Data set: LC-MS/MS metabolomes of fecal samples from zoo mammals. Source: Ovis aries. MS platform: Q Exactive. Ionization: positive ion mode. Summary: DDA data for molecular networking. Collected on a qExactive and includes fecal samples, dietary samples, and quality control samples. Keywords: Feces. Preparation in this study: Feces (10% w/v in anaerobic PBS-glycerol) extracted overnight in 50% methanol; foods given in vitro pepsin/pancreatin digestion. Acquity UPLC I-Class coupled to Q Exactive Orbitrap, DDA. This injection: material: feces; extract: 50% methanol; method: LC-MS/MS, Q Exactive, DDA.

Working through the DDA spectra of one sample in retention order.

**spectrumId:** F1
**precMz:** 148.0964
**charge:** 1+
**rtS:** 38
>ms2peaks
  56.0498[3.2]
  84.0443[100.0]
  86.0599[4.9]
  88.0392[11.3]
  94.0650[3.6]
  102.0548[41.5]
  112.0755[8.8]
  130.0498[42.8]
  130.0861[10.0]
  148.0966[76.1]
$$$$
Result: The ion is C6H14NO3+. Estimated probability 1.00.
Peak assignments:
  148.0966 C6H14NO3+ precursor
  130.0861 C6H12NO2+
  112.0755 C6H10NO+
  102.0548 C4H8NO2+
  88.0392 C3H6NO2+
  86.0599 C4H8NO+
  84.0443 C4H6NO+

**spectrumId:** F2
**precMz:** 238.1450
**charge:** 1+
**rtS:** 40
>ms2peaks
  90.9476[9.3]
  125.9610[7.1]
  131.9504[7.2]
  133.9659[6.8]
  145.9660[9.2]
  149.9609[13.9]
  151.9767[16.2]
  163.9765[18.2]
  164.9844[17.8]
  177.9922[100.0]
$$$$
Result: No confident match or formula.

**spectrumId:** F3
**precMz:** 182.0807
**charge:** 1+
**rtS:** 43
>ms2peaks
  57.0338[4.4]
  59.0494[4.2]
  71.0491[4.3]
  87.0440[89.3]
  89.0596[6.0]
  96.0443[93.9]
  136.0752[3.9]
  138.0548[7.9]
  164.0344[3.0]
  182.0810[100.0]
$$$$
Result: The ion is C9H12NO3+. Estimated probability 1.00.
Peak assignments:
  182.0810 C9H12NO3+ precursor
  138.0548 C7H8NO2+
  136.0752 C8H10NO+
  96.0443 C5H6NO+
  89.0596 C4H9O2+
  87.0440 C4H7O2+
  71.0491 C4H7O+
  59.0494 C3H7O+
  57.0338 C3H5O+
Ranked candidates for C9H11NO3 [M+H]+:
  4-(4-oxo-1-pyridinyl)butanoic acid, O=C(O)CCCn1ccc(=O)cc1 0.06
  4-(2-oxo-1-pyridinyl)butanoic acid, O=C(O)CCCn1ccccc1=O 0.04
  O=C([O-])CCC[n+]1cccc(O)c1 (in silico) 0.04
  something else 0.86

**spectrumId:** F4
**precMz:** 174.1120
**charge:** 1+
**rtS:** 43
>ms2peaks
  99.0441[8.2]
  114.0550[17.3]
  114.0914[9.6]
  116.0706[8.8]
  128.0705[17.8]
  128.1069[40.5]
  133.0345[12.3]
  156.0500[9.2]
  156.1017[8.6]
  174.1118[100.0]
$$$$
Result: Likely formula C8H15NO3 ([M+H]+, ion C8H16NO3+). Likely class: Carboxylic acids and derivatives. Estimated probability 0.89.
Peak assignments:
  174.1118 C8H16NO3+ precursor
  156.1017 C8H14NO2+
  128.1069 C7H14NO+
  128.0705 C6H10NO2+
  116.0706 C5H10NO2+
  114.0914 C6H12NO+
  114.0550 C5H8NO2+
  99.0441 C5H7O2+

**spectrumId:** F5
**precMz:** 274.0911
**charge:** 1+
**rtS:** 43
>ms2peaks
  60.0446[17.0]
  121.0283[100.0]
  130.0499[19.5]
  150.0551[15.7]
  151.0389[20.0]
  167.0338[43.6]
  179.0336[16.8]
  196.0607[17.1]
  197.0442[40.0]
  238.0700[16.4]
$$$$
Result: The ion is C11H16NO7+. Estimated probability 1.00.
Peak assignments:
  238.0700 C11H12NO5+
  197.0442 C9H9O5+
  196.0607 C9H10NO4+
  179.0336 C9H7O4+
  167.0338 C8H7O4+
  151.0389 C8H7O3+
  150.0551 C8H8NO2+
  130.0499 C5H8NO3+
  121.0283 C7H5O2+
  60.0446 C2H6NO+

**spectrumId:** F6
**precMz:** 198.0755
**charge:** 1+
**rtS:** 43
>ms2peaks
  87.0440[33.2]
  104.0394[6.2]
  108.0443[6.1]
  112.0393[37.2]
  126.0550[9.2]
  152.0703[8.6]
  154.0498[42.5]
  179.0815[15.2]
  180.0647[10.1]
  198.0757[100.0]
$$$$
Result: The ion is C9H12NO4+. Estimated probability 0.99.
Peak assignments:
  198.0757 C9H12NO4+ precursor
  180.0647 C9H10NO3+
  154.0498 C7H8NO3+
  152.0703 C8H10NO2+
  126.0550 C6H8NO2+
  112.0393 C5H6NO2+
  108.0443 C6H6NO+
  87.0440 C4H7O2+

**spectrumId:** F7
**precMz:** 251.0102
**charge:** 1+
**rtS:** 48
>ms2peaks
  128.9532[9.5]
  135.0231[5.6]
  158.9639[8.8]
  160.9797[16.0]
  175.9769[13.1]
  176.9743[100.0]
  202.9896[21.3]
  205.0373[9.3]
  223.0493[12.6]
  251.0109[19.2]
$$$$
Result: No confident match or formula.

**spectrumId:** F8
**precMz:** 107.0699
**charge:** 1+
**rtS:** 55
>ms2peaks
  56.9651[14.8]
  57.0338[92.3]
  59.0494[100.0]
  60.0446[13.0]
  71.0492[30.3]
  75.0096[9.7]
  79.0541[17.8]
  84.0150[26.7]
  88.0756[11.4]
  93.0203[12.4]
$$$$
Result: Likely formula C4H10O3 ([M+H]+, ion C4H11O3+). Likely class: Organooxygen compounds. Estimated probability 1.00.
Peak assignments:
  71.0492 C4H7O+
  59.0494 C3H7O+
  57.0338 C3H5O+
Ranked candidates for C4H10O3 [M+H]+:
  1-Deoxy-threitol, CC(O)C(O)CO 0.44
  1,2,4-Butanetriol, OCCC(O)CO 0.07
  2-(hydroxymethyl)propane-1,3-diol, OCC(CO)CO 0.03
  something else 0.46

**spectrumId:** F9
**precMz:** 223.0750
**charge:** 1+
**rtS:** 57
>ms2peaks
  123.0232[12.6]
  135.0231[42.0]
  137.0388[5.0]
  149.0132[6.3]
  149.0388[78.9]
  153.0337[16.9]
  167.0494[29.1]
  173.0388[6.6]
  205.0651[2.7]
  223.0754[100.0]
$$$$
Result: The ion is C10H16NaO2S+. This ion alone may not settle the call. Estimated probability 0.93.
Peak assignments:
  223.0754 C10H16NaO2S+ precursor
  167.0494 C7H12NaOS+
  153.0337 C6H10NaOS+
  149.0388 C7H10NaS+
  137.0388 C6H10NaS+
  135.0231 C6H8NaS+
  123.0232 C5H8NaS+

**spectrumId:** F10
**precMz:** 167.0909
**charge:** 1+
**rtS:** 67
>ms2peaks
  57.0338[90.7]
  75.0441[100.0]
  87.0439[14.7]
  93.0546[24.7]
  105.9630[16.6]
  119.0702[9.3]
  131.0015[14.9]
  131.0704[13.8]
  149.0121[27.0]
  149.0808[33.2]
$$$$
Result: Likely formula C6H14O5 ([M+H]+, ion C6H15O5+). Estimated probability 1.00.
Peak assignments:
  149.0808 C6H13O4+
  131.0704 C6H11O3+
  119.0702 C5H11O3+
  93.0546 C3H9O3+
  87.0439 C4H7O2+
  75.0441 C3H7O2+
  57.0338 C3H5O+
Ranked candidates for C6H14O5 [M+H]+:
  Diglycerol, OCC(O)COCC(O)CO 0.48
  something else 0.52

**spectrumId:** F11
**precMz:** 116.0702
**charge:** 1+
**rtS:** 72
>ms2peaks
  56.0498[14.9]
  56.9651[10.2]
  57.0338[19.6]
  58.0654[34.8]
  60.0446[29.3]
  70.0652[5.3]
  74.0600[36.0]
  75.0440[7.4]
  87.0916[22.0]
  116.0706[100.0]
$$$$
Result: Likely formula C5H9NO2 ([M+H]+, ion C5H10NO2+). Estimated probability 0.96.
Peak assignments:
  116.0706 C5H10NO2+ precursor
  75.0440 C3H7O2+
  74.0600 C3H8NO+
  70.0652 C4H8N+
  60.0446 C2H6NO+
  58.0654 C3H8N+
  57.0338 C3H5O+
  56.0498 C3H6N+

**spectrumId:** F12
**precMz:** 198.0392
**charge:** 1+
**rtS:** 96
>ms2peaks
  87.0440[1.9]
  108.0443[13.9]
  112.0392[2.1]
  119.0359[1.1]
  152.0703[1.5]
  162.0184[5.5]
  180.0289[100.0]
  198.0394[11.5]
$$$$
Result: Likely formula C8H7NO5 ([M+H]+, ion C8H8NO5+). Estimated probability 0.93.
Peak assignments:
  198.0394 C8H8NO5+ precursor
  180.0289 C8H6NO4+
  108.0443 C6H6NO+
Ranked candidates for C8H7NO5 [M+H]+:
  2-amino-5-hydroxybenzene-1,3-dicarboxylic acid, Nc1c(C(=O)O)cc(O)cc1C(=O)O 0.16
  Ichiba acid, Cc1ncc(C(=O)O)c(C(=O)O)c1O 0.05
  something else 0.79

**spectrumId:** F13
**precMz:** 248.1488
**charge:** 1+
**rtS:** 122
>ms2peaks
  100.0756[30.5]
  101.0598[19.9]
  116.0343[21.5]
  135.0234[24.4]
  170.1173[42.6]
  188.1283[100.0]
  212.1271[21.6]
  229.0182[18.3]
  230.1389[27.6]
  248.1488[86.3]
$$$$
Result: Likely formula C11H21NO5 ([M+H]+, ion C11H22NO5+). Estimated probability 0.96.
Peak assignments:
  248.1488 C11H22NO5+ precursor
  230.1389 C11H20NO4+
  212.1271 C11H18NO3+
  188.1283 C9H18NO3+
  170.1173 C9H16NO2+
  116.0343 C4H6NO3+
  101.0598 C5H9O2+
  100.0756 C5H10NO+

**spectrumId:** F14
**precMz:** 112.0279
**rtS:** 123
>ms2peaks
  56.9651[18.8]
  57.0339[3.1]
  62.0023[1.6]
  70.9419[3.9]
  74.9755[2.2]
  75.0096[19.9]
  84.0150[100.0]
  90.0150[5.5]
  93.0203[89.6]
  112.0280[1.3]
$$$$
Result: Unknown.

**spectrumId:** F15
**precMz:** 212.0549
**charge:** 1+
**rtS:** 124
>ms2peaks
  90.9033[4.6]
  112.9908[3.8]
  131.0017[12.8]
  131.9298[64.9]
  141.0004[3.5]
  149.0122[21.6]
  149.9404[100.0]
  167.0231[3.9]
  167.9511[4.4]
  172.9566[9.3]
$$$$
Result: No confident match or formula.

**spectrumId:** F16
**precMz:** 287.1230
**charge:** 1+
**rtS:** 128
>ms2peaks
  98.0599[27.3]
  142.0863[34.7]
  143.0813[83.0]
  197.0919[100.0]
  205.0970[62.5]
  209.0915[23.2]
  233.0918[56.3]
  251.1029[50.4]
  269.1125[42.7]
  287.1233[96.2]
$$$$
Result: The ion is C12H19N2O6+. Estimated probability 0.99.
Peak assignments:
  287.1233 C12H19N2O6+ precursor
  269.1125 C12H17N2O5+
  251.1029 C12H15N2O4+
  233.0918 C12H13N2O3+
  209.0915 C10H13N2O3+
  205.0970 C11H13N2O2+
  197.0919 C9H13N2O3+
  143.0813 C6H11N2O2+
  142.0863 C7H12NO2+
  98.0599 C5H8NO+

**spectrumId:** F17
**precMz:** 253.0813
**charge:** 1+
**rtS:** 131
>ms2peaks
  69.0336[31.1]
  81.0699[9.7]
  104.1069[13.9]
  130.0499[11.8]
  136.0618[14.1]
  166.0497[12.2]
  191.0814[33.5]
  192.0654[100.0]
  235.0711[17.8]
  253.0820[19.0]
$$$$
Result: Ion formula probably C11H13N2O5+. Estimated probability 0.51.
Peak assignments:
  253.0820 C11H13N2O5+ precursor
  235.0711 C11H11N2O4+
  192.0654 C10H10NO3+
  191.0814 C10H11N2O2+
  166.0497 C8H8NO3+
  130.0499 C5H8NO3+
  81.0699 C6H9+
  69.0336 C4H5O+

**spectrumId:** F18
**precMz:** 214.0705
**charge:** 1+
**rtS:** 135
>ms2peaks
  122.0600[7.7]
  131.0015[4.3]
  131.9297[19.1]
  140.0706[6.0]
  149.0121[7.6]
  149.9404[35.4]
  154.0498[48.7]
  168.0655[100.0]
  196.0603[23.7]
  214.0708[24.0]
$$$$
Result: The ion is C9H12NO5+. Estimated probability 0.98.
Peak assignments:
  214.0708 C9H12NO5+ precursor
  196.0603 C9H10NO4+
  168.0655 C8H10NO3+
  154.0498 C7H8NO3+
  140.0706 C7H10NO2+
  122.0600 C7H8NO+

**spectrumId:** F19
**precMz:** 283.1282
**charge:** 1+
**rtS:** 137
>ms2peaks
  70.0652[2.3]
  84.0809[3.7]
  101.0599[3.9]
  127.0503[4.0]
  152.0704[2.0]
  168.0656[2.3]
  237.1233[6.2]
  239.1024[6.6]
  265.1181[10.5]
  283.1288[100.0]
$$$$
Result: Ion formula probably C13H19N2O5+. Estimated probability 0.59.
Peak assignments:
  283.1288 C13H19N2O5+ precursor
  265.1181 C13H17N2O4+
  239.1024 C11H15N2O4+
  237.1233 C12H17N2O3+
  168.0656 C8H10NO3+
  152.0704 C8H10NO2+
  127.0503 C5H7N2O2+
  101.0599 C5H9O2+
  84.0809 C5H10N+
  70.0652 C4H8N+

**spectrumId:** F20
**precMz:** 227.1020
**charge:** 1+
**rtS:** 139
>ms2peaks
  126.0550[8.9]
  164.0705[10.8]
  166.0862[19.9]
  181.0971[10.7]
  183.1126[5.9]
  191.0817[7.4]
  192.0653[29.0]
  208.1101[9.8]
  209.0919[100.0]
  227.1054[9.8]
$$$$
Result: The ion is C10H15N2O4+. Estimated probability 1.00.
Peak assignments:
  209.0919 C10H13N2O3+
  192.0653 C10H10NO3+
  191.0817 C10H11N2O2+
  183.1126 C9H15N2O2+
  181.0971 C9H13N2O2+
  166.0862 C9H12NO2+
  164.0705 C9H10NO2+
  126.0550 C6H8NO2+

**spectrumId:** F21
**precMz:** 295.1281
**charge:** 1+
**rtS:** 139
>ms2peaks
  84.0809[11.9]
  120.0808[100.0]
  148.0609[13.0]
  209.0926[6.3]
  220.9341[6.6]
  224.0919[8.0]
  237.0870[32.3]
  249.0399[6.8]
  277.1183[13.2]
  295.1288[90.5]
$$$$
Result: Ion formula probably C14H19N2O5+. Likely class: Carboxylic acids and derivatives. Estimated probability 0.51.
Peak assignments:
  295.1288 C14H19N2O5+ precursor
  277.1183 C14H17N2O4+
  237.0870 C11H13N2O4+
  224.0919 C11H14NO4+
  209.0926 C10H13N2O3+
  148.0609 C5H10NO4+
  120.0808 C8H10N+
  84.0809 C5H10N+

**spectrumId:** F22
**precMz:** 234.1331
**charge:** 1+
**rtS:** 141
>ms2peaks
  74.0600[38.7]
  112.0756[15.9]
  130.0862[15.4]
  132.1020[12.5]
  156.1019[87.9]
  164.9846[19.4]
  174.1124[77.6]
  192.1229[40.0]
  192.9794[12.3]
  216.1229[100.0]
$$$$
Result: Likely formula C10H19NO5 ([M+H]+, ion C10H20NO5+). Estimated probability 0.96.
Peak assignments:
  216.1229 C10H18NO4+
  192.1229 C8H18NO4+
  174.1124 C8H16NO3+
  156.1019 C8H14NO2+
  132.1020 C6H14NO2+
  130.0862 C6H12NO2+
  112.0756 C6H10NO+
  74.0600 C3H8NO+

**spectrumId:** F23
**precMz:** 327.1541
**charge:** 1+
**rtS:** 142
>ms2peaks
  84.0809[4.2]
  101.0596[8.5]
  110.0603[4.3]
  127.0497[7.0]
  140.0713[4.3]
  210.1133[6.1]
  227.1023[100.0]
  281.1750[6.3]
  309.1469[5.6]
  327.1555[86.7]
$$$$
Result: The ion is C15H23N2O6+. Estimated probability 0.99.
Peak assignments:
  327.1555 C15H23N2O6+ precursor
  227.1023 C10H15N2O4+
  210.1133 C11H16NO3+
  140.0713 C7H10NO2+
  127.0497 C5H7N2O2+
  110.0603 C6H8NO+
  101.0596 C5H9O2+
  84.0809 C5H10N+

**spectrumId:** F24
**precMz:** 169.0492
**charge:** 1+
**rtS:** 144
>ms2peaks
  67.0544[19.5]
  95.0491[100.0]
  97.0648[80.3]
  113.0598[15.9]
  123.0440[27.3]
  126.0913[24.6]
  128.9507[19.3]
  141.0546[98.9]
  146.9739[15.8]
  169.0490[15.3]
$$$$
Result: The ion is C8H9O4+. Estimated probability 0.99.
Peak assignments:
  169.0490 C8H9O4+ precursor
  141.0546 C7H9O3+
  123.0440 C7H7O2+
  113.0598 C6H9O2+
  97.0648 C6H9O+
  95.0491 C6H7O+
  67.0544 C5H7+

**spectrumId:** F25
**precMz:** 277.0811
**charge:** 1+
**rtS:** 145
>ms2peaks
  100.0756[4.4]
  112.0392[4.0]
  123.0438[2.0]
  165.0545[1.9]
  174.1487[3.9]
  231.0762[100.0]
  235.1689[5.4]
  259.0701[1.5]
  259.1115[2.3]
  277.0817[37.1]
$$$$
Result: Ion formula probably C13H13N2O5+. Estimated probability 0.66.
Peak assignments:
  277.0817 C13H13N2O5+ precursor
  231.0762 C12H11N2O3+

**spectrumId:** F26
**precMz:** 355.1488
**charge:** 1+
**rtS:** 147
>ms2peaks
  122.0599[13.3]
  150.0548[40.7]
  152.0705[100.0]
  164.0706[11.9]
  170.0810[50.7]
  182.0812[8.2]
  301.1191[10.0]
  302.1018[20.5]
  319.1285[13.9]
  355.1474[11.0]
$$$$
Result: Likely formula C16H22N2O7 ([M+H]+, ion C16H23N2O7+). Estimated probability 0.76.
Peak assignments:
  355.1474 C16H23N2O7+ precursor
  319.1285 C16H19N2O5+
  302.1018 C16H16NO5+
  301.1191 C16H17N2O4+
  182.0812 C9H12NO3+
  170.0810 C8H12NO3+
  164.0706 C9H10NO2+
  152.0705 C8H10NO2+
  150.0548 C8H8NO2+
  122.0599 C7H8NO+

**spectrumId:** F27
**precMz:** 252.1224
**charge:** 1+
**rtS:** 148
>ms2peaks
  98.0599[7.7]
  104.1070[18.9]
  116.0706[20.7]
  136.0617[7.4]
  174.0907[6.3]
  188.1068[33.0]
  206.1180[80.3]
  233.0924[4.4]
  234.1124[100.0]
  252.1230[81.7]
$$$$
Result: Likely formula C13H17NO4 ([M+H]+, ion C13H18NO4+). Likely class: Carboxylic acids and derivatives. Estimated probability 0.94.
Peak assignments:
  252.1230 C13H18NO4+ precursor
  234.1124 C13H16NO3+
  206.1180 C12H16NO2+
  188.1068 C12H14NO+
  174.0907 C11H12NO+
  116.0706 C5H10NO2+
  104.1070 C5H14NO+
  98.0599 C5H8NO+

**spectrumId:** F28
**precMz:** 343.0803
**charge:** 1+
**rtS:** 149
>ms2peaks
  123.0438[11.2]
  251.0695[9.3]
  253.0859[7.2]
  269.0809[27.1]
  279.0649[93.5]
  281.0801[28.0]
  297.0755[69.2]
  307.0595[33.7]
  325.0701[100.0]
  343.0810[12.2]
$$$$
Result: The ion is C18H15O7+. Estimated probability 1.00.
Peak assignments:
  343.0810 C18H15O7+ precursor
  325.0701 C18H13O6+
  307.0595 C18H11O5+
  297.0755 C17H13O5+
  281.0801 C17H13O4+
  279.0649 C17H11O4+
  269.0809 C16H13O4+
  253.0859 C16H13O3+
  251.0695 C16H11O3+
  123.0438 C7H7O2+

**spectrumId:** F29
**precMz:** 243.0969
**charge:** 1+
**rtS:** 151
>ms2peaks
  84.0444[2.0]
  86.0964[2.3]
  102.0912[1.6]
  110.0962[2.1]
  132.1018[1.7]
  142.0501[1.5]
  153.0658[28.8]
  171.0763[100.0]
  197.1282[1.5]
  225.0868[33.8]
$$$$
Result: The ion is C10H15N2O5+. Estimated probability 0.94.
Peak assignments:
  225.0868 C10H13N2O4+
  171.0763 C7H11N2O3+
  153.0658 C7H9N2O2+

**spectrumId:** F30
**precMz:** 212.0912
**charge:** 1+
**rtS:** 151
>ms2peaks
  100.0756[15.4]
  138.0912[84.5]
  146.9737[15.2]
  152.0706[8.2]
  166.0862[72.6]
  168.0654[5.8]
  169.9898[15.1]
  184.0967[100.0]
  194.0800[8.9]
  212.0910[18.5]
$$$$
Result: The ion is C10H14NO4+. Estimated probability 1.00.
Peak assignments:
  212.0910 C10H14NO4+ precursor
  194.0800 C10H12NO3+
  184.0967 C9H14NO3+
  168.0654 C8H10NO3+
  166.0862 C9H12NO2+
  152.0706 C8H10NO2+
  138.0912 C8H12NO+
  100.0756 C5H10NO+

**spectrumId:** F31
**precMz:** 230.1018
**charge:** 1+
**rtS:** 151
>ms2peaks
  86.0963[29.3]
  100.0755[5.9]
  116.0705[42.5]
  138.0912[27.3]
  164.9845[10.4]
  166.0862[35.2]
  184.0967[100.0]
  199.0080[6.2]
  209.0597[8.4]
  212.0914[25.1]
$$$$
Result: Likely formula C10H15NO5 ([M+H]+, ion C10H16NO5+). Likely class: Carboxylic acids and derivatives. Estimated probability 0.94.
Peak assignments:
  212.0914 C10H14NO4+
  184.0967 C9H14NO3+
  166.0862 C9H12NO2+
  138.0912 C8H12NO+
  116.0705 C5H10NO2+
  100.0755 C5H10NO+
  86.0963 C5H12N+

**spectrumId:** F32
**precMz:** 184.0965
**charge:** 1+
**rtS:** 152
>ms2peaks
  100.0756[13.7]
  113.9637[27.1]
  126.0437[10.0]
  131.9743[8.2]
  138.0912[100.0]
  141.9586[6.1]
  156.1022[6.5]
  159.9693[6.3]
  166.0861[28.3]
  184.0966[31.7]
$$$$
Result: The ion is C9H14NO3+. Estimated probability 0.99.
Peak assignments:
  184.0966 C9H14NO3+ precursor
  166.0861 C9H12NO2+
  156.1022 C8H14NO2+
  138.0912 C8H12NO+
  100.0756 C5H10NO+

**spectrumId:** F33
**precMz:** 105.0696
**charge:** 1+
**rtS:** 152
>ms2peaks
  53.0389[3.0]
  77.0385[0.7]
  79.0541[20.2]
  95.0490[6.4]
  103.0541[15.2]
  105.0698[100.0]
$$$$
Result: The ion is C8H9+. Estimated probability 1.00.
Peak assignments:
  105.0698 C8H9+ precursor
  79.0541 C6H7+
  53.0389 C4H5+

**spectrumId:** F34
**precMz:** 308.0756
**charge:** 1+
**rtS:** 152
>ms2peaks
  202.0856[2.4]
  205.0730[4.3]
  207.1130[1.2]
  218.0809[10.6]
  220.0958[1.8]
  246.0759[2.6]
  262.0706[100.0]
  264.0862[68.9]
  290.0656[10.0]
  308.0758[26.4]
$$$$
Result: Likely formula C14H13NO7 ([M+H]+, ion C14H14NO7+). Estimated probability 0.89.
Peak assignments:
  308.0758 C14H14NO7+ precursor
  290.0656 C14H12NO6+
  264.0862 C13H14NO5+
  262.0706 C13H12NO5+
  218.0809 C12H12NO3+
Ranked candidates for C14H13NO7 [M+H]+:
  CCC1(O)C(=O)OCc2c1cc1n(c2=O)CC(C(=O)O)=C1O 0.10
  something else 0.90

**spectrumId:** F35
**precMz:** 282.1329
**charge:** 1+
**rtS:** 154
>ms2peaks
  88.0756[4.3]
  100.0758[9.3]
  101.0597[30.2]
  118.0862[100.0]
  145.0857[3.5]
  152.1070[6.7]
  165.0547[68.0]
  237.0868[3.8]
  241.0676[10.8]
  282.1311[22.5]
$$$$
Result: Ion formula probably C14H20NO5+. Estimated probability 0.64.
Peak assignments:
  282.1311 C14H20NO5+ precursor
  165.0547 C9H9O3+
  152.1070 C9H14NO+
  118.0862 C5H12NO2+
  101.0597 C5H9O2+
  100.0758 C5H10NO+
  88.0756 C4H10NO+

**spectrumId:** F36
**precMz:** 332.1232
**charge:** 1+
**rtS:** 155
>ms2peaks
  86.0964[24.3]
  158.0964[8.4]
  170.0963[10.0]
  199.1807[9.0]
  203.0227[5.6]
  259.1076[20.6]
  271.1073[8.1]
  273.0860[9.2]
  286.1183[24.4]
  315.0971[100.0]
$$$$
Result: Ion formula probably C16H18N3O5+. Estimated probability 0.86.
Peak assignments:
  315.0971 C16H15N2O5+
  286.1183 C15H16N3O3+
  273.0860 C14H13N2O4+
  271.1073 C15H15N2O3+
  259.1076 C14H15N2O3+
  170.0963 C12H12N+
  158.0964 C11H12N+
  86.0964 C5H12N+

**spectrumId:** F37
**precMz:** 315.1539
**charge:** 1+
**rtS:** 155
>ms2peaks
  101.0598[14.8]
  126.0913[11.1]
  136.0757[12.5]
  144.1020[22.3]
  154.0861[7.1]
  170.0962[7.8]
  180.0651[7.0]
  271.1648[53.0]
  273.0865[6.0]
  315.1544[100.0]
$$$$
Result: Ion formula probably C14H23N2O6+. Estimated probability 0.77.
Peak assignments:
  315.1544 C14H23N2O6+ precursor
  271.1648 C13H23N2O4+
  180.0651 C9H10NO3+
  170.0962 C12H12N+
  154.0861 C8H12NO2+
  144.1020 C7H14NO2+
  136.0757 C8H10NO+
  126.0913 C7H12NO+
  101.0598 C5H9O2+

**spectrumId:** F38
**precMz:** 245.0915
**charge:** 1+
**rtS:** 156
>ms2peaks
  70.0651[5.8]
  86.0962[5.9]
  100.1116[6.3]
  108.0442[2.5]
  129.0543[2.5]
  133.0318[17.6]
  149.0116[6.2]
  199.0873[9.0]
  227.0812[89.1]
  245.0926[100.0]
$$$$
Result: Likely formula C13H12N2O3 ([M+H]+, ion C13H13N2O3+). Estimated probability 0.75.
Peak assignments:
  245.0926 C13H13N2O3+ precursor
  227.0812 C13H11N2O2+
  199.0873 C12H11N2O+
  70.0651 C4H8N+
